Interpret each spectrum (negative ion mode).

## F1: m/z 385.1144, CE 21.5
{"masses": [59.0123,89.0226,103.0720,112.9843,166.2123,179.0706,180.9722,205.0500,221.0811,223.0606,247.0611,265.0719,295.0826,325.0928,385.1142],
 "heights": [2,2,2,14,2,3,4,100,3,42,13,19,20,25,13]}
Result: The ion is C17H21O10-. Likely class: Cinnamic acids and derivatives. Estimated probability 1.00. RT 1.0 min.
Fragment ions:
- 385.1142: precursor
- 325.0928: C15H17O8- loss of C2H4O2
- 295.0826: C14H15O7- loss of C3H6O3
- 265.0719: C13H13O6- loss of C4H8O4
- 247.0611: C13H11O5- loss of C4H10O5
- 223.0606: C11H11O5- loss of C6H10O5
- 205.0500: C11H9O4- loss of C6H12O6

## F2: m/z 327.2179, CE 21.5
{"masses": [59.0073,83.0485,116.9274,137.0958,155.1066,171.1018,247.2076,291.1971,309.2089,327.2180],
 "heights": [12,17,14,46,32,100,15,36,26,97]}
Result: The ion is C18H31O5-. Likely class: Fatty Acyls. Estimated probability 1.00. RT 1.2 min.
Fragment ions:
- 327.2180: precursor
- 291.1971: C18H27O3- loss of 2 H2O
- 247.2076: C17H27O- loss of CH4O4
- 171.1018: C9H15O3- loss of C9H16O2

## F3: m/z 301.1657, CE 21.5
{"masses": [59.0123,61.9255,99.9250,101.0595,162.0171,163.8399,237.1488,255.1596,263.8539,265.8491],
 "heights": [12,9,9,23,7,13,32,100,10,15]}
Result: The ion is C15H25O6-. Estimated probability 0.99. RT 1.2 min.
Fragment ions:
- 255.1596: C14H23O4- loss of CH2O2
- 237.1488: C14H21O3- loss of CH2O2 + H2O

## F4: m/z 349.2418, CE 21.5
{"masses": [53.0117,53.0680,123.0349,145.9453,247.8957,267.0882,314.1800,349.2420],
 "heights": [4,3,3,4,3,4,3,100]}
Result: No confident match or formula. RT 4.9 min.

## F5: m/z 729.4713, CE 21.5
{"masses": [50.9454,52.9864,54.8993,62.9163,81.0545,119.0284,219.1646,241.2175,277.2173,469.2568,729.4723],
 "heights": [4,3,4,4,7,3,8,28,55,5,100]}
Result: C39H70O10P-; most likely C39H71O10P as [M-H]-. No structure assigned. Likely class: Glycerophospholipids. Estimated probability 0.97. RT 10.0 min.
Fragment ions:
- 729.4723: precursor
- 469.2568: C21H42O9P-
- 277.2173: C18H29O2-
- 241.2175: C15H29O2-

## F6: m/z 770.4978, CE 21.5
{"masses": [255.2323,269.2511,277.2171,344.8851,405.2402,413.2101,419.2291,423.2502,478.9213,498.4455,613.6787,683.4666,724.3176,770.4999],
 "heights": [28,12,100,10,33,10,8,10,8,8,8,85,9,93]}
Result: The ion is C41H73NO10P-. Likely class: Glycerophospholipids. Estimated probability 1.00. RT 11.4 min.
Fragment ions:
- 770.4999: precursor
- 683.4666: C38H68O8P- loss of C3H5NO2
- 413.2101: C21H34O6P-
- 405.2402: C20H38O6P-
- 277.2171: C18H29O2-
- 255.2323: C16H31O2-

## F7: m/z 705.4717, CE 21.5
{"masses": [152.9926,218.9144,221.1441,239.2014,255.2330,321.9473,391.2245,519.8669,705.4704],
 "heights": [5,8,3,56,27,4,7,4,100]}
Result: C37H70O10P-; most likely C37H71O10P as [M-H]-. No structure assigned. Likely class: Glycerophospholipids. Estimated probability 0.98. RT 11.6 min.
Fragment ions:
- 705.4704: precursor
- 391.2245: C19H36O6P-
- 255.2330: C16H31O2-
- 239.2014: C15H27O2-

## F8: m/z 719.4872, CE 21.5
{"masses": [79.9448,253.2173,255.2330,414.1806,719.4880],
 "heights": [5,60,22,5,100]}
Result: C38H72O10P-; most likely C38H73O10P as [M-H]-. No structure assigned. Likely class: Glycerophospholipids. Estimated probability 0.99. RT 11.8 min.
Fragment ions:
- 719.4880: precursor
- 255.2330: C16H31O2-
- 253.2173: C16H29O2-

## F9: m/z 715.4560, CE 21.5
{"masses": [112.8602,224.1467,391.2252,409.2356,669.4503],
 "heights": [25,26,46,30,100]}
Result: The ion is C38H68O10P-. Likely class: Glycerophospholipids. Estimated probability 0.94. RT 11.9 min.
Fragment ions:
- 669.4503: C37H66O8P- loss of CH2O2
- 409.2356: C19H38O7P-
- 391.2252: C19H36O6P-

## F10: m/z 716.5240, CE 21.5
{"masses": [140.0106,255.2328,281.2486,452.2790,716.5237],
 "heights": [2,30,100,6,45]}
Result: C39H75NO8P-; most likely C39H76NO8P as [M-H]-. No structure assigned. Likely class: Glycerophospholipids. Estimated probability 0.98. RT 15.1 min.
Fragment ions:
- 716.5237: precursor
- 452.2790: C21H43NO7P-
- 281.2486: C18H33O2-
- 255.2328: C16H31O2-

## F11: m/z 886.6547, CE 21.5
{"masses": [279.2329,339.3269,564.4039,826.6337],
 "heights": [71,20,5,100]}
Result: C49H93NO10P-; most likely C48H92NO8P as [M+HCOO]-. No structure assigned. Likely class: Glycerophospholipids. Estimated probability 0.99. RT 19.8 min.
Fragment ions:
- 826.6337: C47H89NO8P- loss of C2H4O2
- 564.4039: C29H59NO7P-
- 339.3269: C22H43O2-
- 279.2329: C18H31O2-

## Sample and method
Species: Solanum lycopersicum
Mass spectrometer: Thermo Q Exactive Plus Orbitrap
Sample: extract: isopropanol/chloroform/methanol lipid extraction; strain: Moneymaker; material: roots; method: C30 reversed phase, negative mode; treatment: control (no waterlogging)
Title: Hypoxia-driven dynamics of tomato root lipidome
